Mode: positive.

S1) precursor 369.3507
strong, 30-100% | 369.353 [precursor]
medium, 5-30% | 259.242 [C19H31+], 243.210 [C18H27+], 215.179 [C16H23+], 175.147 [C13H19+], 161.132 [C12H17+], 149.132 [C11H17+], 147.116 [C11H15+], 135.116 [C10H15+], 133.101 [C10H13+]
weak, 0-5% | 287.273 [C21H35+ (C6H10 lost)], 273.258 [C20H33+ (C7H12 lost)], 257.226 [C19H29+], 247.242 [C18H31+], 233.226 [C17H29+], 229.195 [C17H25+], 219.211 [C16H27+], 217.195 [C16H25+], 203.179 [C15H23+], 201.163 [C15H21+], 189.164 [C14H21+], 163.147 [C12H19+], 123.117 [C9H15+], 121.101 [C9H13+], 119.085 [C9H11+], 109.102 [C8H13+], 95.086 [C7H11+], 81.071
Result: Composition C27H45+; not identified further. Likely class: Steroids and steroid derivatives. Observed at 6.1 min.

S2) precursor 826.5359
strong, 30-100% | 826.537 [precursor]
medium, 5-30% | 767.462 [C43H69NaO8P+ (C3H9N lost)], 643.469
weak, 0-5% | 808.584, 621.489, 184.072, 146.981 [C2H5NaO4P+]
Result: Ion C46H78NNaO8P+, likely [M+Na]+ of C46H78NO8P; structure open. Likely class: Glycerophospholipids. Observed at 5.6 min.

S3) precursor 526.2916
strong, 30-100% | 526.293 [precursor], 385.273 [C25H37O3+]
medium, 5-30% | 508.282 [C27H43NO6P+ (H2O lost)], 467.274, 337.273 [C21H37O3+]
weak, 0-5% | 491.365, 354.283, 311.236 [C22H31O+], 173.019, 159.115, 147.118, 131.084, 117.067
Result: Lipid: LPE 22:6 (C27H44NO7P, [M+H]+). Double-bond position and branching are not determined. Observed at 1.2 min.

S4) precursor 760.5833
strong, 30-100% | 760.586 [precursor], 184.073 [C5H15NO4P+]
medium, 5-30% | 758.140, 184.956
weak, 0-5% | 496.340 [C24H51NO7P+], 185.161, 125.000 [C2H6O4P+], 86.098
Result: Fragments are those of a phosphatidylcholine. Mass fits PC 34:1, C42H82NO8P, as [M+H]+. Observed at 6.8 min.

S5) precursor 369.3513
strong, 30-100% | 369.350 [precursor]
medium, 5-30% | 319.266, 161.133 [C12H17+], 147.117 [C11H15+], 123.117 [C9H15+]
weak, 0-5% | 351.291, 291.267, 259.247, 243.209 [C18H27+], 233.226 [C17H29+], 179.142, 149.132 [C11H17+], 135.118, 133.100, 131.087, 119.085 [C9H11+], 111.114, 105.070 [C8H9+], 97.103, 95.087, 85.099, 79.053 [C6H7+], 69.075, 67.054 [C5H7+]
Result: Composition C27H45+; not identified further. Observed at 2.4 min.

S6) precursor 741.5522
strong, 30-100% | 741.550 [precursor], 682.476 [C36H70NNaO7P+ (C3H9N lost)]
medium, 5-30% | 682.391, 558.484
weak, 0-5% | 184.072
Result: Ion C39H79N2NaO7P+, likely [M+Na]+ of C39H79N2O7P; structure open. Likely class: Sphingolipids. Observed at 5.0 min.

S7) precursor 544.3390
strong, 30-100% | 544.338 [precursor], 184.073 [C5H15NO4P+]
medium, 5-30% | 526.329 [C28H49NO6P+ (H2O lost)], 485.253, 104.107 [C5H14NO+]
weak, 0-5% | 124.999 [C2H6O4P+], 86.097
Result: [M+H]+ of LPC 20:4, C28H50NO7P (rule-based lipid annotation). The chain is known only by its carbons and double bonds. Observed at 1.3 min.

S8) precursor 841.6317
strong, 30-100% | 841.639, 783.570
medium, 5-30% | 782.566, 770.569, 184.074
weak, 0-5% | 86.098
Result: No confident match or formula. Observed at 6.0 min.

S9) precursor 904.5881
strong, 30-100% | 627.534 [C41H71O4+]
medium, 5-30% | 904.592 [precursor], 887.567 [C47H84O13P+ (NH3 lost)], 341.304 [C21H41O3+]
Result: Ion C47H87NO13P+, likely [M+NH4]+ of C47H83O13P; structure open. Likely class: Glycerophospholipids. Observed at 5.9 min.

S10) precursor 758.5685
strong, 30-100% | 758.567 [precursor], 184.072 [C5H15NO4P+]
medium, 5-30% | 756.129, 184.955
weak, 0-5% | 496.339 [C24H51NO7P+], 185.161, 124.999 [C2H6O4P+], 86.097
Result: PC 34:2, C42H80NO8P, [M+H]+; phosphatidylcholine by its class-specific fragments. Observed at 6.3 min.

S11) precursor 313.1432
strong, 30-100% | 149.023 [C8H5O3+], 91.055
medium, 5-30% | 313.142 [precursor], 205.085 [C12H13O3+]
Result: [M+H]+ of C19H20O4: Benzyl butyl phthalate, CCCCOC(=O)c1ccccc1C(=O)OCc1ccccc1, or an isomer much like it. Observed at 1.1 min.
Possible structures for C19H20O4 [M+H]+ (probability): Benzyl butyl phthalate, CCCCOC(=O)c1ccccc1C(=O)OCc1ccccc1 0.42; other 0.58

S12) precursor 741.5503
strong, 30-100% | 741.551 [precursor]
medium, 5-30% | 730.539, 682.477 [C36H70NNaO7P+ (C3H9N lost)], 558.484
weak, 0-5% | 739.180, 731.538, 693.443, 569.454, 502.327, 184.073
Result: Ion C39H79N2NaO7P+, likely [M+Na]+ of C39H79N2O7P; structure open. Likely class: Sphingolipids. Observed at 5.7 min.

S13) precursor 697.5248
strong, 30-100% | 697.525 [precursor], 638.452 [C34H66NNaO6P+ (C3H9N lost)], 514.459
weak, 0-5% | 146.981
Result: [M+Na]+ of SM 32:1;O2, C37H75N2O6P. Observed at 5.1 min.

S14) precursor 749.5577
strong, 30-100% | 749.557 [precursor]
medium, 5-30% | 690.484 [C38H70NNaO6P+ (C3H9N lost)], 566.491
weak, 0-5% | 711.548, 184.073
Result: Ion C41H79N2NaO6P+, likely [M+Na]+ of C41H79N2O6P; structure open. Likely class: Sphingolipids. Observed at 5.6 min.

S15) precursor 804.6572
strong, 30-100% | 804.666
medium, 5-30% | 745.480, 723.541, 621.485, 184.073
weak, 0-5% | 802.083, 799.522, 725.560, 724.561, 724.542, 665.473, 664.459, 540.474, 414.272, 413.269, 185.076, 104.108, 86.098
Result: Unknown. Observed at 5.4 min.

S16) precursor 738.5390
strong, 30-100% | 738.540 [precursor], 361.273 [C23H37O3+]
medium, 5-30% | 597.524 [C40H69O3+], 378.276 [C19H41NO4P+]
weak, 0-5% | 720.532 [C42H75NO6P+ (H2O lost)], 484.279 [C25H43NO6P+], 293.286, 280.299 [C19H38N+], 269.227 [C20H29+], 203.179 [C15H23+]
Result: Ion C42H77NO7P+, likely [M+H]+ of C42H76NO7P; structure open. Likely class: Glycerophospholipids. Observed at 6.9 min.

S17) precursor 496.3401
strong, 30-100% | 496.339 [precursor], 478.329 [C24H49NO6P+ (H2O lost)], 184.073 [C5H15NO4P+], 104.108 [C5H14NO+]
medium, 5-30% | 494.749, 313.274 [C19H37O3+], 258.110 [C8H21NO6P+], 125.000 [C2H6O4P+], 86.098
weak, 0-5% | 419.255 [C21H40O6P+ (C3H11NO lost)], 166.063 [C5H13NO3P+]
Result: Fragments are those of a lysophosphatidylcholine. Mass fits LPC 16:0, C24H50NO7P, as [M+H]+. Branching and the place of the chain on the backbone are not determined. Observed at 1.6 min.

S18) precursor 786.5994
strong, 30-100% | 786.600 [precursor], 184.073 [C5H15NO4P+]
medium, 5-30% | 784.071
weak, 0-5% | 524.371, 184.957, 125.000 [C2H6O4P+], 86.098
Result: Fragments are those of a phosphatidylcholine. Mass fits PC 36:2, C44H84NO8P, as [M+H]+. Only the total of carbons and double bonds is known. Observed at 6.9 min.

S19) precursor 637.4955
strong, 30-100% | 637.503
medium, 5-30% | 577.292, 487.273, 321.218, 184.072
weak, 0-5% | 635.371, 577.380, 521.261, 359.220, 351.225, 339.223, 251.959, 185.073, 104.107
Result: Unassigned. Observed at 2.4 min.

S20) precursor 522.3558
strong, 30-100% | 522.354 [precursor], 504.345 [C26H51NO6P+ (H2O lost)], 184.073 [C5H15NO4P+]
medium, 5-30% | 339.290 [C21H39O3+], 125.000 [C2H6O4P+], 104.108
weak, 0-5% | 520.675, 445.271, 258.110 [C8H21NO6P+], 166.062, 86.098
Result: LPC 18:1, C26H52NO7P, [M+H]+; lysophosphatidylcholine by its class-specific fragments. Observed at 1.8 min.

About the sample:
Source: Homo sapiens
Preparation in this study: Serum lipid extraction.
Run details: clinical group: benign multiple sclerosis; material: serum; method: LC-QTOF positive mode
Dataset: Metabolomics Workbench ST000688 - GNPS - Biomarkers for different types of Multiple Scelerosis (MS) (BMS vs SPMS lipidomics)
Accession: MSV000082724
